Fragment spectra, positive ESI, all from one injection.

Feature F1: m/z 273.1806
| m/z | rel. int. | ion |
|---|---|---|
| 67.0543 | 9 | C5H7+ |
| 69.0699 | 15 | C5H9+ |
| 70.0651 | 22 | C4H8N+ |
| 81.0698 | 10 | C6H9+ |
| 83.0855 | 5 | C6H11+ |
| 84.0807 | 8 | C5H10N+ |
| 85.0647 | 5 | C5H9O+ |
| 86.0963 | 8 | C5H12N+ |
| 93.0698 | 6 | C7H9+ |
| 95.0490 | 5 | C6H7O+ |
| 95.0854 | 8 | C7H11+ |
| 97.1011 | 5 | C7H13+ |
| 107.0854 | 5 | C8H11+ |
| 109.1010 | 6 | C8H13+ |
| 112.0756 | 54 | C6H10NO+ |
| 113.0790 | 5 |  |
| 115.0865 | 90 | C5H11N2O+ |
| 116.0705 | 12 | C5H10NO2+ |
| 121.1010 | 5 | C9H13+ |
| 125.0960 | 6 | C8H13O+ |
| 132.1018 | 6 | C6H14NO2+ |
| 168.1381 | 38 | C10H18NO+ |
| 169.0857 | 10 | C9H13O3+ |
| 186.1487 | 7 | C10H20NO2+ |
| 191.1065 | 7 | C12H15O2+ |
| 194.1538 | 13 | C12H20NO+ |
| 212.1643 | 6 | C12H22NO2+ |
| 237.1597 | 100 | C13H21N2O2+ |
| 237.1933 | 5 |  |
| 238.1633 | 7 |  |
| 254.1760 | 8 |  |
| 255.1234 | 5 |  |
| 255.1704 | 51 | C13H23N2O3+ |
| 255.2066 | 13 |  |
| 256.1931 | 8 |  |
| 273.1843 | 20 |  |
Call: Ion C13H25N2O4+, likely [M+H]+ of C13H24N2O4; structure open. Retention time: 3.9 min.

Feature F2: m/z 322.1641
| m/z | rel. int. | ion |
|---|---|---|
| 81.0698 | 2 |  |
| 83.0854 | 9 | C6H11+ |
| 93.0698 | 2 |  |
| 95.0854 | 3 |  |
| 107.0855 | 2 |  |
| 109.0647 | 3 |  |
| 111.0803 | 6 | C7H11O+ |
| 120.0807 | 100 | C8H10N+ |
| 121.0840 | 5 |  |
| 139.0752 | 3 |  |
| 166.0861 | 23 | C9H12NO2+ |
| 175.0968 | 5 | C8H15O4+ |
| 258.1487 | 24 | C16H20NO2+ |
| 259.1517 | 2 |  |
| 276.1591 | 20 | C16H22NO3+ |
| 304.1541 | 6 | C17H22NO4+ |
| 304.1906 | 2 |  |
| 322.1668 | 4 | precursor |
Call: Ion C17H24NO5+, likely [M+H]+ of C17H23NO5; structure open. Retention time: 3.9 min.
Structure candidates for C17H23NO5 [M+H]+, most likely first: O=C(O)CCCCCCC(=O)NC(Cc1ccccc1)C(=O)O (in silico): 15%; none of these: 85%

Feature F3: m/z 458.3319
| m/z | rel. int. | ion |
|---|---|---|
| 57.0338 | 17 | C3H5O+ |
| 59.0494 | 100 | C3H7O+ |
| 70.0652 | 10 |  |
| 73.0284 | 15 | C3H5O2+ |
| 75.0441 | 13 | C3H7O2+ |
| 80.0544 | 7 |  |
| 81.0698 | 6 | C6H9+ |
| 85.0647 | 6 | C5H9O+ |
| 87.0441 | 15 | C4H7O2+ |
| 89.0596 | 98 | C4H9O2+ |
| 93.0698 | 6 | C7H9+ |
| 95.0854 | 7 | C7H11+ |
| 97.0648 | 7 | C6H9O+ |
| 99.0805 | 7 | C6H11O+ |
| 101.0597 | 12 | C5H9O2+ |
| 103.0753 | 34 | C5H11O2+ |
| 107.0855 | 7 | C8H11+ |
| 109.1012 | 5 | C8H13+ |
| 112.0756 | 6 |  |
| 115.0753 | 18 | C6H11O2+ |
| 117.0909 | 31 | C6H13O2+ |
| 123.0803 | 6 | C8H11O+ |
| 125.0960 | 6 | C8H13O+ |
| 130.0862 | 6 |  |
| 133.0858 | 65 | C6H13O3+ |
| 147.1015 | 21 | C7H15O3+ |
| 153.0907 | 5 | C9H13O2+ |
| 154.1224 | 7 | C9H16NO+ |
| 161.1171 | 7 | C8H17O3+ |
| 173.1176 | 6 | C9H17O3+ |
| 175.1327 | 10 | C9H19O3+ |
| 177.1125 | 9 | C8H17O4+ |
| 191.1277 | 14 | C9H19O4+ |
| 205.1440 | 5 | C10H21O4+ |
| 249.1692 | 6 | C12H25O5+ |
| 441.3073 | 13 |  |
Call: Ion C21H48NO9+, likely [M+NH4]+ of C21H44O9; structure open. Likely class: Organooxygen compounds. Retention time: 4.0 min.
Structure candidates for C21H44O9 [M+NH4]+, most likely first: CCCCOCCOCCOCCOCCOCCOCCOCCOCCOC: 17%; none of these: 83%

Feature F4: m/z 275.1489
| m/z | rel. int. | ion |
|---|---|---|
| 55.0545 | 11 | C4H7+ |
| 69.0699 | 8 | C5H9+ |
| 83.0491 | 4 |  |
| 83.0855 | 54 | C6H11+ |
| 93.0698 | 2 |  |
| 101.0597 | 23 | C5H9O2+ |
| 109.1012 | 2 |  |
| 111.0440 | 18 | C6H7O2+ |
| 111.0804 | 39 | C7H11O+ |
| 129.0546 | 14 | C6H9O3+ |
| 129.0909 | 100 | C7H13O2+ |
| 130.0942 | 4 |  |
| 133.1011 | 3 |  |
| 147.0651 | 7 | C6H11O4+ |
| 169.1223 | 4 |  |
| 256.1923 | 2 |  |
Call: Ion C13H23O6+, likely [M+H]+ of C13H22O6; structure open. Retention time: 4.0 min.

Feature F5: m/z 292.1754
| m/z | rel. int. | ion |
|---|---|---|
| 55.0545 | 6 | C4H7+ |
| 59.0493 | 7 | C3H7O+ |
| 69.0699 | 7 | C5H9+ |
| 81.0698 | 6 | C6H9+ |
| 83.0491 | 4 | C5H7O+ |
| 83.0854 | 30 | C6H11+ |
| 93.0698 | 7 | C7H9+ |
| 95.0491 | 5 | C6H7O+ |
| 95.0854 | 7 | C7H11+ |
| 97.0648 | 4 |  |
| 101.0597 | 33 | C5H9O2+ |
| 105.0699 | 5 | C8H9+ |
| 107.0855 | 5 | C8H11+ |
| 109.0648 | 5 | C7H9O+ |
| 109.1011 | 4 |  |
| 111.0440 | 11 | C6H7O2+ |
| 111.0804 | 29 | C7H11O+ |
| 119.0855 | 5 | C9H11+ |
| 121.0647 | 4 |  |
| 121.1011 | 4 |  |
| 123.0803 | 6 | C8H11O+ |
| 129.0545 | 10 | C6H9O3+ |
| 129.0909 | 100 | C7H13O2+ |
| 130.0942 | 4 |  |
| 133.1010 | 4 | C10H13+ |
| 135.0804 | 3 |  |
| 145.1011 | 4 | C11H13+ |
| 147.0650 | 6 | C6H11O4+ |
| 147.1166 | 6 | C11H15+ |
| 149.0960 | 6 | C10H13O+ |
| 151.0754 | 4 | C9H11O2+ |
| 151.1116 | 5 | C10H15O+ |
| 175.0962 | 4 | C8H15O4+ |
| 207.1017 | 3 |  |
| 215.1274 | 5 | C11H19O4+ |
| 275.1462 | 11 |  |
Call: Ion C13H26NO6+, likely [M+NH4]+ of C13H22O6; structure open. Retention time: 4.0 min.

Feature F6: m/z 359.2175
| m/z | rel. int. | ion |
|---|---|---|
| 55.0545 | 7 | C4H7+ |
| 69.0699 | 4 |  |
| 81.0698 | 3 |  |
| 83.0490 | 4 | C5H7O+ |
| 83.0854 | 20 | C6H11+ |
| 86.0963 | 4 | C5H12N+ |
| 93.0697 | 3 |  |
| 95.0854 | 3 |  |
| 98.0600 | 2 |  |
| 101.0596 | 13 | C5H9O2+ |
| 102.0912 | 3 |  |
| 107.0854 | 2 |  |
| 109.1010 | 2 |  |
| 111.0439 | 14 | C6H7O2+ |
| 111.0803 | 11 | C7H11O+ |
| 112.0756 | 14 | C6H10NO+ |
| 129.0544 | 9 | C6H9O3+ |
| 129.0909 | 2 |  |
| 139.0752 | 2 |  |
| 147.0650 | 4 | C6H11O4+ |
| 154.1224 | 6 | C9H16NO+ |
| 157.0858 | 5 | C8H13O3+ |
| 172.1329 | 13 | C9H18NO2+ |
| 175.0963 | 14 | C8H15O4+ |
| 185.0808 | 3 |  |
| 213.1115 | 7 | C11H17O4+ |
| 238.2162 | 29 | C15H28NO+ |
| 239.2198 | 2 |  |
| 254.2111 | 4 | C15H28NO2+ |
| 255.2145 | 12 |  |
| 256.2267 | 100 | C15H30NO2+ |
| 257.2300 | 8 |  |
| 291.1700 | 3 |  |
| 309.1804 | 11 | C16H25N2O4+ |
| 327.1910 | 8 | C16H27N2O5+ |
| 342.1690 | 5 |  |
Call: Best ion formula, uncertain: C17H31N2O6+. Retention time: 3.8 min.

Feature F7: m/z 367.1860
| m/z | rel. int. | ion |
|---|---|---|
| 121.0395 | 73 | C6H5N2O+ |
| 122.0431 | 3 |  |
| 147.1166 | 5 | C11H15+ |
| 157.1009 | 2 |  |
| 175.1117 | 2 |  |
| 331.1648 | 18 | C18H23N2O4+ |
| 349.1752 | 100 | C18H25N2O5+ |
| 350.1783 | 12 |  |
| 367.1850 | 69 | precursor |
Call: Best ion formula, uncertain: C18H27N2O6+. Retention time: 3.8 min.

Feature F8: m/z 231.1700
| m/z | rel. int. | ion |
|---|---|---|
| 55.0545 | 2 |  |
| 57.0337 | 2 |  |
| 57.0701 | 3 |  |
| 61.0398 | 100 |  |
| 67.0543 | 2 |  |
| 69.0699 | 11 | C5H9+ |
| 71.0491 | 2 |  |
| 79.0541 | 2 |  |
| 81.0698 | 4 | C6H9+ |
| 83.0854 | 11 | C6H11+ |
| 87.0552 | 2 |  |
| 89.0344 | 4 | C2H5N2O2+ |
| 93.0698 | 5 | C7H9+ |
| 95.0854 | 6 | C7H11+ |
| 97.0647 | 6 | C6H9O+ |
| 107.0854 | 6 | C8H11+ |
| 109.1011 | 3 |  |
| 111.0803 | 7 | C7H11O+ |
| 111.1167 | 3 |  |
| 135.1167 | 18 | C10H15+ |
| 152.1432 | 3 |  |
| 153.1272 | 17 | C10H17O+ |
| 157.0858 | 3 |  |
| 170.1174 | 7 | C9H16NO2+ |
| 170.1537 | 20 | C10H20NO+ |
| 171.1172 | 2 |  |
| 171.1378 | 2 |  |
| 175.0964 | 8 |  |
| 212.1644 | 4 |  |
| 213.1603 | 5 | C11H21N2O2+ |
| 215.1277 | 2 |  |
| 231.1706 | 18 | precursor |
Call: Ion C11H23N2O3+, likely [M+H]+ of C11H22N2O3; structure open. Retention time: 3.8 min.
Structure candidates for C11H22N2O3 [M+H]+, most likely first: NC(=O)NC(=O)CCCCCCCCCO (in silico): 13%; CCCCCCCC(O)CC(=O)NC(N)=O (in silico): 7%; none of these: 80%

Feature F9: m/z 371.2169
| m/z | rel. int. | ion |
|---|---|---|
| 56.0497 | 11 | C3H6N+ |
| 70.0652 | 13 | C4H8N+ |
| 81.0698 | 13 | C6H9+ |
| 83.0855 | 14 | C6H11+ |
| 89.0596 | 21 | C4H9O2+ |
| 93.0698 | 10 | C7H9+ |
| 95.0854 | 28 | C7H11+ |
| 97.1011 | 16 | C7H13+ |
| 107.0853 | 10 | C8H11+ |
| 109.1011 | 16 | C8H13+ |
| 111.0803 | 13 | C7H11O+ |
| 112.0756 | 10 | C6H10NO+ |
| 123.0803 | 15 | C8H11O+ |
| 125.0960 | 15 | C8H13O+ |
| 133.0858 | 12 | C6H13O3+ |
| 137.0960 | 20 | C9H13O+ |
| 139.0753 | 11 | C8H11O2+ |
| 140.1069 | 95 | C8H14NO+ |
| 154.1225 | 100 | C9H16NO+ |
| 156.1018 | 18 | C8H14NO2+ |
| 158.1174 | 73 | C8H16NO2+ |
| 165.1023 | 20 | C9H13N2O+ |
| 166.0860 | 54 | C9H12NO2+ |
| 170.1174 | 22 | C9H16NO2+ |
| 172.1330 | 70 | C9H18NO2+ |
| 175.0967 | 13 | C8H15O4+ |
| 180.1017 | 40 | C10H14NO2+ |
| 183.1139 | 10 |  |
| 189.1122 | 13 | C9H17O4+ |
| 197.1289 | 26 | C10H17N2O2+ |
| 201.1236 | 10 | C9H17N2O3+ |
| 267.2145 | 12 |  |
| 268.1908 | 12 | C15H26NO3+ |
| 311.1959 | 13 | C16H27N2O4+ |
| 335.1957 | 26 | C18H27N2O4+ |
| 353.2066 | 17 | C18H29N2O5+ |
Call: Best ion formula, uncertain: C18H31N2O6+. Retention time: 4.0 min.

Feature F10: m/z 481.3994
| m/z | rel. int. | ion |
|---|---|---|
| 58.0654 | 69 | C3H8N+ |
| 81.0699 | 4 | C6H9+ |
| 84.0807 | 6 | C5H10N+ tetrahydropyridinium (piperidine type) |
| 89.0597 | 2 |  |
| 123.1167 | 9 | C9H15+ |
| 140.1433 | 47 | C9H18N+ |
| 141.1467 | 2 |  |
| 342.2635 | 10 | C19H36NO4+ |
| 463.2467 | 2 |  |
| 481.3995 | 100 | precursor |
Call: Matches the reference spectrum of Bis(2,2,6,6-tetramethyl-4-piperidyl)sebacate. Formula C28H52N2O4, ion [M+H]+, structure C(CCCCCC(=O)OC1CC(C)(C)NC(C)(C)C1)CCC(=O)OC1CC(C)(C)NC(C)(C)C1. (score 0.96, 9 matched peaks). Retention time: 3.9 min.

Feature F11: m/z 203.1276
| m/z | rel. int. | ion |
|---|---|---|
| 55.0545 | 5 | C4H7+ |
| 57.0701 | 3 |  |
| 67.0543 | 7 | C5H7+ |
| 69.0699 | 24 | C5H9+ |
| 73.0648 | 2 |  |
| 79.0542 | 5 | C6H7+ |
| 81.0699 | 28 | C6H9+ |
| 83.0491 | 7 | C5H7O+ |
| 85.1011 | 2 |  |
| 90.0549 | 9 |  |
| 93.0698 | 16 | C7H9+ |
| 95.0855 | 12 | C7H11+ |
| 97.0648 | 14 | C6H9O+ |
| 97.1011 | 21 | C7H13+ |
| 101.0597 | 5 |  |
| 105.0700 | 2 |  |
| 107.0855 | 6 | C8H11+ |
| 111.0440 | 3 |  |
| 111.1167 | 13 | C8H15+ |
| 113.0961 | 2 |  |
| 119.0854 | 3 |  |
| 121.1011 | 64 | C9H13+ |
| 122.1045 | 4 |  |
| 131.0855 | 5 | C10H11+ |
| 139.1117 | 100 | C9H15O+ |
| 140.1149 | 5 |  |
| 149.0960 | 10 | C10H13O+ |
| 157.1220 | 3 |  |
| 167.1066 | 5 |  |
| 185.1170 | 7 |  |
| 203.1274 | 68 | precursor |
Call: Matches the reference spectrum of Sebacic acid. Formula C10H18O4, ion [M+H]+, structure O=C(O)CCCCCCCCC(=O)O. Shorthand FA 10:1;O2. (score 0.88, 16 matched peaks). Retention time: 3.9 min.

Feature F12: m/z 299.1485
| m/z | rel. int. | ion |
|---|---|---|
| 67.0543 | 6 | C5H7+ |
| 70.0652 | 6 |  |
| 81.0698 | 7 | C6H9+ |
| 91.0541 | 4 | C7H7+ |
| 93.0698 | 5 | C7H9+ |
| 95.0854 | 8 | C7H11+ |
| 97.0647 | 5 | C6H9O+ |
| 105.0698 | 4 | C8H9+ |
| 107.0490 | 9 | C7H7O+ |
| 107.0854 | 6 | C8H11+ |
| 109.0647 | 5 | C7H9O+ |
| 109.1011 | 5 | C8H13+ |
| 112.0756 | 6 |  |
| 125.0960 | 5 | C8H13O+ |
| 131.0854 | 5 | C10H11+ |
| 135.0803 | 4 | C9H11O+ |
| 137.0596 | 4 | C8H9O2+ |
| 144.1382 | 5 |  |
| 171.1164 | 12 | C13H15+ |
| 173.1322 | 6 | C13H17+ |
| 189.1272 | 25 | C13H17O+ |
| 191.1428 | 6 | C13H19O+ |
| 199.1116 | 8 | C14H15O+ |
| 207.1378 | 5 | C13H19O2+ |
| 217.1221 | 27 | C14H17O2+ |
| 219.1376 | 5 | C14H19O2+ |
| 227.1066 | 5 | C15H15O2+ |
| 235.1325 | 47 | C14H19O3+ |
| 245.1169 | 30 | C15H17O3+ |
| 253.1418 | 8 |  |
| 254.2111 | 18 |  |
| 256.1904 | 13 |  |
| 263.1274 | 100 | C15H19O4+ |
| 264.1311 | 9 |  |
| 281.1378 | 43 | C15H21O5+ |
| 299.1481 | 48 | precursor |
Call: Ion C15H23O6+, likely [M+H]+ of C15H22O6; structure open. Retention time: 3.9 min.

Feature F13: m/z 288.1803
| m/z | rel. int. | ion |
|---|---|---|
| 55.0545 | 7 | C4H7+ |
| 69.0699 | 6 | C5H9+ |
| 72.0808 | 92 | C4H10N+ |
| 81.0698 | 3 |  |
| 83.0854 | 14 | C6H11+ |
| 86.0963 | 100 | C5H12N+ |
| 87.0996 | 3 |  |
| 97.1011 | 7 | C7H13+ |
| 100.0756 | 11 | C5H10NO+ |
| 104.0705 | 3 |  |
| 107.0855 | 3 |  |
| 111.0803 | 7 | C7H11O+ |
| 113.0595 | 4 |  |
| 118.0861 | 29 | C5H12NO2+ |
| 121.0646 | 6 | C8H9O+ |
| 125.0960 | 10 | C8H13O+ |
| 132.1018 | 20 | C6H14NO2+ |
| 139.0753 | 3 |  |
| 156.1017 | 3 |  |
| 157.0861 | 3 |  |
| 175.0964 | 6 | C8H15O4+ |
| 187.1117 | 4 | C13H15O+ |
| 189.1121 | 6 | C9H17O4+ |
| 205.1222 | 8 | C13H17O2+ |
| 223.1327 | 5 | C13H19O3+ |
| 224.1642 | 80 | C13H22NO2+ |
| 225.1675 | 6 |  |
| 233.1167 | 3 |  |
| 241.1431 | 3 |  |
| 242.1748 | 88 | C13H24NO3+ |
| 243.1781 | 8 |  |
| 247.1655 | 3 |  |
| 270.1486 | 3 |  |
| 270.1709 | 29 |  |
| 270.2414 | 4 |  |
| 271.1740 | 3 |  |
Call: Ion C14H26NO5+, likely [M+H]+ of C14H25NO5; structure open. Retention time: 3.8 min.
Structure candidates for C14H25NO5 [M+H]+, most likely first: CC(C)C(NC(=O)CCCCCCCC(=O)O)C(=O)O (in silico): 18%; none of these: 82%

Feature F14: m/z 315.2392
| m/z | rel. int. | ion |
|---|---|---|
| 56.0497 | 3 | C3H6N+ |
| 60.0558 | 3 |  |
| 67.0543 | 5 | C5H7+ |
| 69.0699 | 4 | C5H9+ |
| 70.0651 | 11 | C4H8N+ |
| 76.0393 | 4 | C2H6NO2+ |
| 81.0698 | 10 | C6H9+ |
| 84.0443 | 16 | C4H6NO+ |
| 85.0647 | 3 | C5H9O+ |
| 86.0599 | 5 | C4H8NO+ |
| 93.0698 | 3 | C7H9+ |
| 95.0854 | 10 | C7H11+ |
| 98.0600 | 5 | C5H8NO+ |
| 102.0549 | 6 | C4H8NO2+ |
| 105.0334 | 3 | C7H5O+ |
| 107.0854 | 4 | C8H11+ |
| 109.1011 | 6 | C8H13+ |
| 112.0752 | 5 | C6H10NO+ |
| 112.0864 | 7 | C5H10N3+ |
| 115.0865 | 8 | C5H11N2O+ |
| 116.0705 | 11 | C5H10NO2+ |
| 127.0751 | 4 | C7H11O2+ |
| 133.1013 | 4 | C10H13+ |
| 149.0595 | 25 | C9H9O2+ |
| 154.1588 | 5 | C10H20N+ |
| 158.0922 | 28 | C6H12N3O2+ |
| 172.1694 | 4 | C10H22NO+ |
| 175.1189 | 18 | C6H15N4O2+ |
| 237.1607 | 4 |  |
| 254.1761 | 4 |  |
| 254.2126 | 6 |  |
| 255.2084 | 4 |  |
| 256.1902 | 12 | C14H26NO3+ |
| 272.1853 | 29 |  |
| 298.2119 | 13 | C15H28N3O3+ |
| 315.2382 | 100 | precursor |
Call: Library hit: CCCCCCCCC(=O)NC(CCCNC(=N)N)C(=O)O; C15H30N4O3; [M+H]+. Retention time: 4.0 min.

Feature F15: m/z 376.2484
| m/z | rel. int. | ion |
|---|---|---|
| 67.0542 | 1 | C5H7+ |
| 76.0393 | 1 | C2H6NO2+ |
| 81.0698 | 1 | C6H9+ |
| 83.0490 | 1 | C5H7O+ |
| 83.0854 | 1 | C6H11+ |
| 85.0647 | 1 | C5H9O+ |
| 89.0597 | 1 |  |
| 93.0698 | 1 | C7H9+ |
| 95.0491 | 1 | C6H7O+ |
| 95.0855 | 1 | C7H11+ |
| 97.0648 | 1 | C6H9O+ |
| 99.0440 | 1 | C5H7O2+ |
| 101.0597 | 1 | C5H9O2+ |
| 105.0699 | 1 | C8H9+ |
| 106.0498 | 1 | C3H8NO3+ |
| 107.0854 | 1 | C8H11+ |
| 109.0648 | 1 | C7H9O+ |
| 109.1011 | 1 | C8H13+ |
| 111.0440 | 1 | C6H7O2+ |
| 111.0803 | 1 | C7H11O+ |
| 119.0853 | 1 | C9H11+ |
| 121.1009 | 1 | C9H13+ |
| 123.0803 | 1 | C8H11O+ |
| 125.0961 | 1 | C8H13O+ |
| 129.0545 | 1 | C6H9O3+ |
| 133.1010 | 1 | C10H13+ |
| 137.0960 | 1 | C9H13O+ |
| 149.0962 | 1 | C10H13O+ |
| 157.0856 | 1 | C8H13O3+ |
| 175.0967 | 2 | C8H15O4+ |
| 185.0811 | 1 | C9H13O4+ |
| 198.0759 | 1 | C9H12NO4+ |
| 213.1116 | 3 | C11H17O4+ |
| 231.1219 | 1 |  |
| 359.1654 | 2 |  |
| 376.2476 | 100 | precursor |
Call: Composition C22H34NO4+; not identified further. Retention time: 3.8 min.

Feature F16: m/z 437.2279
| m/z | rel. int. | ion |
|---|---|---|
| 69.0699 | 5 | C5H9+ |
| 70.0651 | 2 |  |
| 79.0542 | 2 |  |
| 81.0699 | 3 | C6H9+ |
| 83.0854 | 7 | C6H11+ |
| 84.0807 | 3 | C5H10N+ |
| 85.0646 | 3 | C5H9O+ |
| 87.0439 | 3 |  |
| 89.0596 | 7 | C4H9O2+ |
| 93.0698 | 4 | C7H9+ |
| 95.0491 | 3 |  |
| 95.0854 | 3 | C7H11+ |
| 97.0647 | 5 | C6H9O+ |
| 99.0441 | 2 |  |
| 107.0854 | 3 | C8H11+ |
| 109.0646 | 3 |  |
| 111.0803 | 5 | C7H11O+ |
| 119.0855 | 3 |  |
| 121.0395 | 70 | C6H5N2O+ |
| 121.1010 | 4 | C9H13+ |
| 122.0430 | 3 |  |
| 123.0801 | 3 | C8H11O+ |
| 125.0596 | 4 | C7H9O2+ |
| 125.0960 | 2 |  |
| 133.0860 | 3 | C6H13O3+ |
| 133.1010 | 3 | C10H13+ |
| 139.0501 | 18 | C6H7N2O2+ |
| 143.0702 | 10 | C7H11O3+ |
| 151.0752 | 3 |  |
| 161.0959 | 3 |  |
| 175.0962 | 5 | C8H15O4+ |
| 245.1533 | 2 |  |
| 401.2049 | 5 |  |
| 419.2167 | 56 | C22H31N2O6+ |
| 420.2204 | 10 |  |
| 437.2253 | 100 | precursor |
Call: C22H33N2O7+ fits the precursor and fragments; [M+H]+ of C22H32N2O7. Structure not assigned. Retention time: 3.8 min.

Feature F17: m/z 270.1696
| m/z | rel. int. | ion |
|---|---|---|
| 55.0545 | 6 | C4H7+ |
| 67.0543 | 5 | C5H7+ |
| 69.0699 | 4 | C5H9+ |
| 70.0651 | 6 | C4H8N+ |
| 72.0807 | 100 | C4H10N+ |
| 81.0698 | 10 | C6H9+ |
| 83.0854 | 3 |  |
| 86.0963 | 53 | C5H12N+ |
| 93.0697 | 4 | C7H9+ |
| 95.0854 | 6 | C7H11+ |
| 97.0647 | 3 |  |
| 107.0854 | 4 | C8H11+ |
| 109.1011 | 4 | C8H13+ |
| 111.0803 | 3 |  |
| 113.0344 | 3 |  |
| 116.0704 | 9 | C5H10NO2+ |
| 121.0646 | 7 | C8H9O+ |
| 123.0802 | 3 |  |
| 125.0596 | 4 |  |
| 125.0960 | 4 | C8H13O+ |
| 133.1010 | 3 |  |
| 135.1167 | 3 |  |
| 145.1009 | 3 |  |
| 159.1165 | 3 |  |
| 177.1273 | 3 |  |
| 187.1115 | 5 | C13H15O+ |
| 205.1220 | 7 | C13H17O2+ |
| 210.1849 | 14 |  |
| 224.1642 | 64 | C13H22NO2+ |
| 225.1618 | 7 |  |
| 227.2113 | 4 |  |
| 233.1168 | 3 |  |
| 242.1747 | 32 | C13H24NO3+ |
| 252.1598 | 3 |  |
| 253.1552 | 19 |  |
| 270.1712 | 8 | precursor |
Call: Composition C14H24NO4+; not identified further. Possibly an in-source product of F13. Retention time: 3.8 min.

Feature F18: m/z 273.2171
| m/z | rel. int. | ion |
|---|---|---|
| 57.0701 | 3 | C4H9+ |
| 67.0543 | 2 | C5H7+ |
| 69.0699 | 2 |  |
| 70.0651 | 100 | C4H8N+ |
| 71.0685 | 2 |  |
| 71.0855 | 3 | C5H11+ |
| 81.0699 | 4 | C6H9+ |
| 83.0855 | 2 |  |
| 86.0963 | 3 |  |
| 93.0698 | 2 |  |
| 95.0855 | 4 |  |
| 98.0600 | 6 | C5H8NO+ |
| 109.1011 | 3 |  |
| 115.0865 | 19 | C5H11N2O+ |
| 116.0705 | 24 | C5H10NO2+ |
| 127.0753 | 2 |  |
| 133.0968 | 9 | C5H13N2O2+ |
| 168.1381 | 11 |  |
| 186.1488 | 2 |  |
| 194.1538 | 4 |  |
| 210.1850 | 19 |  |
| 212.1644 | 7 |  |
| 237.1597 | 29 |  |
| 238.1634 | 2 |  |
| 255.1706 | 15 |  |
| 256.1942 | 2 |  |
| 273.2166 | 39 | precursor |
Call: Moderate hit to Ornithine-C9:0, CCCCCCCCC(=O)NC(CCCN)C(=O)O; C14H28N2O3 as [M+H]+. The formula is firmer than the structure. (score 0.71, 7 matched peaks). Retention time: 4.0 min.

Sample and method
Source given for the study: built environment
Mass spectrometer: Q Exactive
Study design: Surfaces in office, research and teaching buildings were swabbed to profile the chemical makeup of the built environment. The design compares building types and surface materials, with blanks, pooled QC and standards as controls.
Method: C18 positive ESI Q Exactive Plus
Material: metal surface swab
Surface location: door_handle_lab
Extract: 50% ethanol
Setting: research building
Title: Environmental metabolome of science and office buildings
